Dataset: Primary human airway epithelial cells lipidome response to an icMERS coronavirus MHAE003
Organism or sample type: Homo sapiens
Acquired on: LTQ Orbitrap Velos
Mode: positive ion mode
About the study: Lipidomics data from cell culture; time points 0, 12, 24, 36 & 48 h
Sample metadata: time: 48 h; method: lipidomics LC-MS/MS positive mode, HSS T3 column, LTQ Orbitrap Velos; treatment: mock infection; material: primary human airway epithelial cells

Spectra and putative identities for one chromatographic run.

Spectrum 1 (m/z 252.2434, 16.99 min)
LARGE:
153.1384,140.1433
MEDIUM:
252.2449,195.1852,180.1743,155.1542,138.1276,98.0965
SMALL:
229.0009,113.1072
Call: Fragment formulas: 153.1384 C9H17N2+, 140.1433 C9H18N+. C15H30N3+; most likely C15H29N3 as [M+H]+. No structure assigned.

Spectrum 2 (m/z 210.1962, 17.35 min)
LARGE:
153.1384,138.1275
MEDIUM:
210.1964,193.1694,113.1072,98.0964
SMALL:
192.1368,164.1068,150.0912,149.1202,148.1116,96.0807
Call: Assigned ions: 153.1384 C9H17N2+, 138.1275 C9H16N+, 98.0964 C6H12N+. C12H24N3+; most likely C12H23N3 as [M+H]+. No structure assigned.

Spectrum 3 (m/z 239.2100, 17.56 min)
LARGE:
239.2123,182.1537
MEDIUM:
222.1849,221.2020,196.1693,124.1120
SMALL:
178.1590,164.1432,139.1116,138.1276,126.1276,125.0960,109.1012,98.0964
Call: Fragment formulas: 222.1849 C14H24NO+, 221.2020 C14H25N2+, 196.1693 C12H22NO+, 182.1537 C11H20NO+. The ion is C14H27N2O+.

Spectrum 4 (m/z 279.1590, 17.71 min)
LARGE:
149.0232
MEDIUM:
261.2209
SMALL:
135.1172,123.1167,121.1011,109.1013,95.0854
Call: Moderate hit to Dibutyl phthalate, CCCCOC(=O)c1ccccc1C(=O)OCCCC; C16H22O4 as [M+H]+. The formula is firmer than the structure.

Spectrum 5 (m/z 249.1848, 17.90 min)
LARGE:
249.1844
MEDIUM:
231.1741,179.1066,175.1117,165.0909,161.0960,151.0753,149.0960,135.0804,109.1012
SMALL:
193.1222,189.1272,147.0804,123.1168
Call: Fragment formulas: 165.0909 C10H13O2+, 151.0753 C9H11O2+, 149.0960 C10H13O+, 135.0804 C9H11O+. C16H25O2+; most likely C16H24O2 as [M+H]+. No structure assigned.

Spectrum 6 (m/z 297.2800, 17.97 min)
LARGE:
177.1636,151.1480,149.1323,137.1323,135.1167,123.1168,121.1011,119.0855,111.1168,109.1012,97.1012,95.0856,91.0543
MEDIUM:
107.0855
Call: Fragments: 123.1168 C9H15+, 109.1012 C8H13+, 95.0856 C7H11+, 91.0543 C7H7+. Level 4: C19H36O2 | [M+H]+.

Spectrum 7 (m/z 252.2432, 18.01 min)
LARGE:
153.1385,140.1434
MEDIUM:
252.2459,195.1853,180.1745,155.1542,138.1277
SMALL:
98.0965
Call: Peaks explained: 195.1853 C12H23N2+, 180.1745 C12H22N+, 153.1385 C9H17N2+, 140.1434 C9H18N+. C15H30N3+; most likely C15H29N3 as [M+H]+. No structure assigned.

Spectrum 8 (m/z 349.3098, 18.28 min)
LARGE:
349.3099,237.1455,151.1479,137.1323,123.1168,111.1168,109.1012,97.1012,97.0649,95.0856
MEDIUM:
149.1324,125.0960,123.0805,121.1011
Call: The ion is C23H41O2+.

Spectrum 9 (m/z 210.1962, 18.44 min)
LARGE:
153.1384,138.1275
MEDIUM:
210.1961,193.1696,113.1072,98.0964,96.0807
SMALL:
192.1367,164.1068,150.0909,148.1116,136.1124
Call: Assigned ions: 153.1384 C9H17N2+, 138.1275 C9H16N+. C12H24N3+; most likely C12H23N3 as [M+H]+. No structure assigned.

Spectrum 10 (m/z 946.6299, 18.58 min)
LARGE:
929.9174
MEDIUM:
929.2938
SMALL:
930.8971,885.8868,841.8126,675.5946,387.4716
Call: No confident match or formula.

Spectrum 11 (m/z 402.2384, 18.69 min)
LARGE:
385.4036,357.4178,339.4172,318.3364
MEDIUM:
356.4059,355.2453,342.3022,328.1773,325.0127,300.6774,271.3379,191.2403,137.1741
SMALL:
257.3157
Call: No confident match or formula.

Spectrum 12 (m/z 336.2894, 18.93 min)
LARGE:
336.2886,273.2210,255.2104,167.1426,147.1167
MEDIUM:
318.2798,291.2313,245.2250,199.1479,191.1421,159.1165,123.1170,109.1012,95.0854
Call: Fragments: 273.2210 C19H29O+, 147.1167 C11H15+. The ion is C21H38NO2+.

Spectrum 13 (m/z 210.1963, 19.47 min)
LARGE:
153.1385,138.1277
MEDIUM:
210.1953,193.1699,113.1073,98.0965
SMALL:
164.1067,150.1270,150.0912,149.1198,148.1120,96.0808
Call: Fragment formulas: 193.1699 C12H21N2+, 153.1385 C9H17N2+, 138.1277 C9H16N+, 113.1073 C6H13N2+, 98.0965 C6H12N+, 96.0808 C6H10N+. C12H24N3+; most likely C12H23N3 as [M+H]+. No structure assigned.

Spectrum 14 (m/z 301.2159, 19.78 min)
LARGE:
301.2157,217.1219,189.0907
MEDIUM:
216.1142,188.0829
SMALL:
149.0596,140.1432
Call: Main product ions: 217.1219 C14H17O2+, 189.0907 C12H13O2+, 149.0596 C9H9O2+. The ion is C20H29O2+.

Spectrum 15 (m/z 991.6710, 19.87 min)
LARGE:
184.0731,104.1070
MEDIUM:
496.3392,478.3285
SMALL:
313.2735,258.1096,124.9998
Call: Peaks explained: 313.2735 C19H37O3+, 184.0731 C5H15NO4P+, 104.1070 C5H14NO+. The ion is C48H101N2O14P2+.

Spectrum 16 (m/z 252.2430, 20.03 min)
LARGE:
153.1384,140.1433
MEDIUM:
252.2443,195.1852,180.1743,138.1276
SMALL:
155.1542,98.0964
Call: Fragment formulas: 195.1852 C12H23N2+, 180.1743 C12H22N+, 153.1384 C9H17N2+, 140.1433 C9H18N+. C15H30N3+; most likely C15H29N3 as [M+H]+. No structure assigned.

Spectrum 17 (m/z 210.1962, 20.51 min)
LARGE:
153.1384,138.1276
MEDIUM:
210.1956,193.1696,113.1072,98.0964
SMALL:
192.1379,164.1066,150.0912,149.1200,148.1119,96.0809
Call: Assigned ions: 153.1384 C9H17N2+, 138.1276 C9H16N+, 98.0964 C6H12N+. C12H24N3+; most likely C12H23N3 as [M+H]+. No structure assigned.

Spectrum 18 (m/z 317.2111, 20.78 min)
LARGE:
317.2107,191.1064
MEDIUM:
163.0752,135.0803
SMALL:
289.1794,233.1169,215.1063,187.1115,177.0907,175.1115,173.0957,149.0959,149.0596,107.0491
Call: Fragment formulas: 191.1064 C12H15O2+, 163.0752 C10H11O2+, 135.0803 C9H11O+. The ion is C20H29O3+.

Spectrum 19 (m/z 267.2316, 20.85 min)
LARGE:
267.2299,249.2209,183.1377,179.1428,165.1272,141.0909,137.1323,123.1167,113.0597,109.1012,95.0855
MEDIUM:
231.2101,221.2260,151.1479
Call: Assigned ions: 249.2209 C17H29O+, 183.1377 C11H19O2+, 137.1323 C10H17+. C17H31O2+; most likely C17H30O2 as [M+H]+. No structure assigned.
Ranked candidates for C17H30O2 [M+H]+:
4-dodecyl-2-methyl-2H-furan-5-one, CCCCCCCCCCCCC1=CC(C)OC1=O: 0.22
Capensifuranone, CCCC(C)CC(C)CC(C)C1OC(=O)C(C)=C1C: 0.07
2-heptyl-4-hexyl-2H-furan-5-one, CCCCCCCC1C=C(CCCCCC)C(=O)O1: 0.06
something else: 0.65

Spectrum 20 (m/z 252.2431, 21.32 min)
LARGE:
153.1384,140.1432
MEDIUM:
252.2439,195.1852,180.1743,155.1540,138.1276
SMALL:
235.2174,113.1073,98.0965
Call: Assigned ions: 195.1852 C12H23N2+, 180.1743 C12H22N+, 153.1384 C9H17N2+, 140.1432 C9H18N+. C15H30N3+; most likely C15H29N3 as [M+H]+. No structure assigned.

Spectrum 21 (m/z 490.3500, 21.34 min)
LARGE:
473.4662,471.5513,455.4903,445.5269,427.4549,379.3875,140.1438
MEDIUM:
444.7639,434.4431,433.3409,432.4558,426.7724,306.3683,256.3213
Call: No confident match or formula.

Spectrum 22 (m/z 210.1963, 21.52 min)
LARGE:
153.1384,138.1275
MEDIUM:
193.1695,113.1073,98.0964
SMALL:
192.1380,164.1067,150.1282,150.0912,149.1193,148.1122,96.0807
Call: Fragments: 193.1695 C12H21N2+, 153.1384 C9H17N2+, 138.1275 C9H16N+, 113.1073 C6H13N2+, 98.0964 C6H12N+, 96.0807 C6H10N+. C12H24N3+; most likely C12H23N3 as [M+H]+. No structure assigned.

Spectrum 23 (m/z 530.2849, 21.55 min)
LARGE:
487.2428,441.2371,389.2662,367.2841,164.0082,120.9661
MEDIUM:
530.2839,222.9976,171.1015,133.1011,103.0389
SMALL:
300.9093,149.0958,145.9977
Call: Main product ions: 487.2428 C22H41NaO8P+, 389.2662 C22H38NaO4+, 164.0082 C2H8NNaO4P+, 133.1011 C10H13+. C24H46NNaO8P+; most likely C24H46NO8P as [M+Na]+. No structure assigned. Likely class: Glycerophospholipids.
Ranked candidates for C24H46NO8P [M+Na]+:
CCCCCCCCC=CCCCCCCCC(=O)OCC(COP(=O)(O)OCCN)OC=O (in silico): 0.07
CCCCCCCCC=CCCCCCCCC(=O)OC(COC=O)COP(=O)(O)OCCN (in silico): 0.05
something else: 0.88

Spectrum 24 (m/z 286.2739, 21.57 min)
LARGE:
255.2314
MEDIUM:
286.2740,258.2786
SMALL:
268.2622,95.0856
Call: Fragment formulas: 268.2622 C17H34NO+, 258.2786 C16H36NO+, 255.2314 C16H31O2+. The ion is C17H36NO2+.

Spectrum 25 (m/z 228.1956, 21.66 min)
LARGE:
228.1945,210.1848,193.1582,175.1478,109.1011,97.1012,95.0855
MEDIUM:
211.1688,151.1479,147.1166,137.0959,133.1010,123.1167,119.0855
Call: Fragments: 175.1478 C13H19+, 109.1011 C8H13+, 95.0855 C7H11+. The ion is C13H26NO2+.

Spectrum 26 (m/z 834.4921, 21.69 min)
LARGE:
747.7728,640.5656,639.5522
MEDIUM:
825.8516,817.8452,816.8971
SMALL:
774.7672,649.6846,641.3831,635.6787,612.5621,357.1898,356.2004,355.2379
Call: Not annotated.

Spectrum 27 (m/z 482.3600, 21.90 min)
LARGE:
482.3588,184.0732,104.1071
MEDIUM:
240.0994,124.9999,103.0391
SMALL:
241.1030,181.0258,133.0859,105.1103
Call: Assigned ions: 240.0994 C8H19NO5P+, 184.0732 C5H15NO4P+, 181.0258 C5H10O5P+, 124.9999 C2H6O4P+, 104.1071 C5H14NO+. Lipid LPC O-16:0 (C24H52NO6P, [M+H]+), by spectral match. Alternative with the same formula: PC O-16:0.

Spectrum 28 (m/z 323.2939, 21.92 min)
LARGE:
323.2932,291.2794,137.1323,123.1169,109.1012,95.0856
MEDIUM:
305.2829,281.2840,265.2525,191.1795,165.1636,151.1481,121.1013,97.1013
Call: Assigned ions: 265.2525 C18H33O+, 151.1481 C11H19+, 137.1323 C10H17+, 123.1169 C9H15+, 109.1012 C8H13+, 95.0856 C7H11+. The ion is C21H39O2+.

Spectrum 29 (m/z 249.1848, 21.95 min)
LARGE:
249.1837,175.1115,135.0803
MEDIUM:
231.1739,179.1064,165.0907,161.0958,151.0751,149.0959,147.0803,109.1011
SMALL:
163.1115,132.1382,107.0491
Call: Fragments: 175.1115 C12H15O+, 135.0803 C9H11O+. C16H25O2+; most likely C16H24O2 as [M+H]+. No structure assigned.

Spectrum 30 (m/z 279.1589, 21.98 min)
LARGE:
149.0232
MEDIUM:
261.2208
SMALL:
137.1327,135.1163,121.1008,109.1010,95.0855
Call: Assigned ions: 149.0232 C8H5O3+, 121.1008 C9H13+, 109.1010 C8H13+, 95.0855 C7H11+. Tentative: Dibutyl phthalate (C16H22O4, [M+H]+), CCCCOC(=O)c1ccccc1C(=O)OCCCC, or a close isomer.

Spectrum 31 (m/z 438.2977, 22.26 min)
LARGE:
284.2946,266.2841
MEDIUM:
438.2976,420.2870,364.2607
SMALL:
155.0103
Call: Main product ions: 420.2870 C21H43NO5P+, 364.2607 C18H39NO4P+, 284.2946 C18H38NO+, 266.2841 C18H36N+, 155.0103 C3H8O5P+. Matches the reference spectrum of LPE O-16:1: C21H44NO6P, ion [M+H]+. Double-bond position and branching are not determined.

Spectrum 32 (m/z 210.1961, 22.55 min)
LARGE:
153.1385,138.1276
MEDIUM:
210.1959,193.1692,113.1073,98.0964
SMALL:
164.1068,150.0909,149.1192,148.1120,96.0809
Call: Main product ions: 153.1385 C9H17N2+, 138.1276 C9H16N+, 98.0964 C6H12N+. C12H24N3+; most likely C12H23N3 as [M+H]+. No structure assigned.

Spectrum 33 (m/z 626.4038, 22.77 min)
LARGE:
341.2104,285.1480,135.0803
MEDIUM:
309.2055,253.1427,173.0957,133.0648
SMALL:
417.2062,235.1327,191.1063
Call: Fragment formulas: 341.2104 C22H29O3+, 285.1480 C18H21O3+, 135.0803 C9H11O+. C37H56NO7+; most likely C37H52O7 as [M+NH4]+. No structure assigned.
